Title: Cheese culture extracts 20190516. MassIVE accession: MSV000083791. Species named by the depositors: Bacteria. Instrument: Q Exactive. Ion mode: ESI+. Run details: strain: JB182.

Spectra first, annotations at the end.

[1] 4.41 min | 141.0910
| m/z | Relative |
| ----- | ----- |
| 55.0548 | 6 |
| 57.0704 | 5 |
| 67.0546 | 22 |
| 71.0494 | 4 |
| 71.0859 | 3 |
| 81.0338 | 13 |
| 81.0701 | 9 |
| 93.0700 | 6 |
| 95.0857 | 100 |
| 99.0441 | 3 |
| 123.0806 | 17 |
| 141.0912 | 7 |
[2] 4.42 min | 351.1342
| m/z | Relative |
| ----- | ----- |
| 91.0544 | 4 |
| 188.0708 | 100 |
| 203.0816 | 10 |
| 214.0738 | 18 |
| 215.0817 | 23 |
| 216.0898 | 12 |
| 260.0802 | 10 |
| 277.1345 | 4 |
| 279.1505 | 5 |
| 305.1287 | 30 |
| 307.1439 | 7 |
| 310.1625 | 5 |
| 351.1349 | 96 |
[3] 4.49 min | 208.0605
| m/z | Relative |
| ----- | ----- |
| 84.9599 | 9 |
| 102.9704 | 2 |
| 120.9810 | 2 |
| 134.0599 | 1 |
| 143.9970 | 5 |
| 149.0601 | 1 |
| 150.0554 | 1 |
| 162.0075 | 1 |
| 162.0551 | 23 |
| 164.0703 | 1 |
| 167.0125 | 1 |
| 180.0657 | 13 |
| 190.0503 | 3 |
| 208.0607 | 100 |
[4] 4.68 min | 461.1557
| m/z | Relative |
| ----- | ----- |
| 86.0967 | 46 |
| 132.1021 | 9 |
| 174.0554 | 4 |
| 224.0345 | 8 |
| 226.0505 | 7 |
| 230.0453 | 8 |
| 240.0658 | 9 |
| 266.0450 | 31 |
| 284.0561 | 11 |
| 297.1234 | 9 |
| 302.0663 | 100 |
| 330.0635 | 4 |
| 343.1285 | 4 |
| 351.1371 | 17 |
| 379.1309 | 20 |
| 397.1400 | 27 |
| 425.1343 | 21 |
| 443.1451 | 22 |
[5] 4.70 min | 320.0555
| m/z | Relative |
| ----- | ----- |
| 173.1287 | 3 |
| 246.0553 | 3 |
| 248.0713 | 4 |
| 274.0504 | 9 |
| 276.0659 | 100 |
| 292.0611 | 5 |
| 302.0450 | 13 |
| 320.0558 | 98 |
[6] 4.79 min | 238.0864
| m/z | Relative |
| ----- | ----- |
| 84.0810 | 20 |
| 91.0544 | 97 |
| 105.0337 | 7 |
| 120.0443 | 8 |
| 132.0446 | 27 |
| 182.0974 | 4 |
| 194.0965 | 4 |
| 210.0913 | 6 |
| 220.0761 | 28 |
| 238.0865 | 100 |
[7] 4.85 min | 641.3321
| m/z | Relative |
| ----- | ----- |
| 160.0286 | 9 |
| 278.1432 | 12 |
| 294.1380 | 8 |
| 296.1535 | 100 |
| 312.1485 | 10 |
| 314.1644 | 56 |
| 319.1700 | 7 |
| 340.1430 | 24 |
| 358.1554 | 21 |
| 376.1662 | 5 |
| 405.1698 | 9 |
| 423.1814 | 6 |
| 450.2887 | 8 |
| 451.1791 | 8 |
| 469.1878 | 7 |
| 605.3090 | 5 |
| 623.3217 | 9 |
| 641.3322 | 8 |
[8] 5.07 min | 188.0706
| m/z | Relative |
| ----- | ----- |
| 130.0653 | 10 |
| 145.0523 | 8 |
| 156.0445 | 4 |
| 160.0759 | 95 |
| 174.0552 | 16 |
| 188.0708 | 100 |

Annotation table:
1 (141.0910): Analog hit: FA 9:2 | [M+H]+ | delta -14.0157 | -CH2. Likely C8H12O2, observed as [M+H]+. Suggests one CH2 fewer (demethylated form or lower homolog). The formula is firmer than the structure.
Assigned peaks: 55.0548 = C4H7+ | 57.0704 = C4H9+ | 67.0546 = C5H7+ | 71.0494 = C4H7O+ | 81.0338 = C5H5O+ | 81.0701 = C6H9+ | 93.0700 = C7H9+ | 95.0857 = C7H11+ | 99.0441 = C5H7O2+ | 123.0806 = C8H11O+ | 141.0912 = C8H13O2+ precursor
2 (351.1342): Likely formula C20H18N2O4 ([M+H]+, ion C20H19N2O4+).
Assigned peaks: 91.0544 = C7H7+ | 188.0708 = C11H10NO2+ | 203.0816 = C11H11N2O2+ | 214.0738 = C12H10N2O2+• | 215.0817 = C12H11N2O2+ | 216.0898 = C12H12N2O2+• | 279.1505 = C18H19N2O+ | 305.1287 = C19H17N2O2+ | 307.1439 = C19H19N2O2+ | 351.1349 = C20H19N2O4+ precursor
3 (208.0605): Likely formula C10H9NO4 ([M+H]+, ion C10H10NO4+).
Assigned peaks: 149.0601 = C9H9O2+ | 150.0554 = C8H8NO2+ | 162.0551 = C9H8NO2+ | 164.0703 = C9H10NO2+ | 180.0657 = C9H10NO3+ | 190.0503 = C10H8NO3+ | 208.0607 = C10H10NO4+ precursor
Candidates for C10H9NO4 [M+H]+, with the chance of each: 2-(6-hydroxy-2-oxo-1,3-dihydroindol-3-yl)acetic acid, O=C(O)CC1C(=O)Nc2cc(O)ccc21 9% | 2-(7-hydroxy-2-oxo-1,3-dihydroindol-3-yl)acetic acid, O=C(O)CC1C(=O)Nc2c(O)cccc21 6% | 2-(5-hydroxy-2-oxo-1,3-dihydroindol-3-yl)acetic acid, O=C(O)CC1C(=O)Nc2ccc(O)cc21 (in silico) 4% | 2-(5,6-dihydroxy-1H-indol-3-yl)acetic acid, O=C(O)Cc1c[nH]c2cc(O)c(O)cc12 3% | none of these 78%
4 (461.1557): Likely formula C22H24N2O9 ([M+H]+, ion C22H25N2O9+). Likely class: Carboxylic acids and derivatives. (p = 0.90).
Assigned peaks: 86.0967 = C5H12N+ | 132.1021 = C6H14NO2+ | 174.0554 = C10H8NO2+ | 226.0505 = C13H8NO3+ | 230.0453 = C12H8NO4+ | 240.0658 = C14H10NO3+ | 266.0450 = C15H8NO4+ | 284.0561 = C15H10NO5+ | 297.1234 = C17H17N2O3+ | 302.0663 = C15H12NO6+ | 343.1285 = C18H19N2O5+ | 397.1400 = C21H21N2O6+ | 425.1343 = C22H21N2O7+ | 443.1451 = C22H23N2O8+
5 (320.0555): Likely formula C18H9NO5 ([M+H]+, ion C18H10NO5+). (p = 0.86).
Assigned peaks: 248.0713 = C16H10NO2+ | 276.0659 = C17H10NO3+ | 292.0611 = C17H10NO4+ | 320.0558 = C18H10NO5+ precursor
6 (238.0864): Ion formula C15H12NO2+; adduct and structure open.
Assigned peaks: 91.0544 = C7H7+ | 105.0337 = C7H5O+ | 120.0443 = C7H6NO+ | 132.0446 = C8H6NO+ | 194.0965 = C14H12N+ | 210.0913 = C14H12NO+ | 220.0761 = C15H10NO+ | 238.0865 = C15H12NO2+ precursor
7 (641.3321): C30H42FN10O5+ fits the precursor and fragments; [M+H]+ of C30H41FN10O5. Structure not assigned.
Assigned peaks: 278.1432 = C15H19FN2O2+• | 296.1535 = C15H21FN2O3+• | 312.1485 = C15H21FN2O4+• | 358.1554 = C22H20N3O2+ | 423.1814 = C19H20FN10O+ | 450.2887 = C23H37FN5O3+ | 451.1791 = C24H24FN4O4+ | 469.1878 = C24H26FN4O5+ | 623.3217 = C30H40FN10O4+ | 641.3322 = C30H42FN10O5+ precursor
8 (188.0706): Ion formula C11H10NO2+; adduct and structure open. (p = 0.99).
Assigned peaks: 130.0653 = C9H8N+ | 156.0445 = C10H6NO+ | 160.0759 = C10H10NO+ | 174.0552 = C10H8NO2+ | 188.0708 = C11H10NO2+ precursor
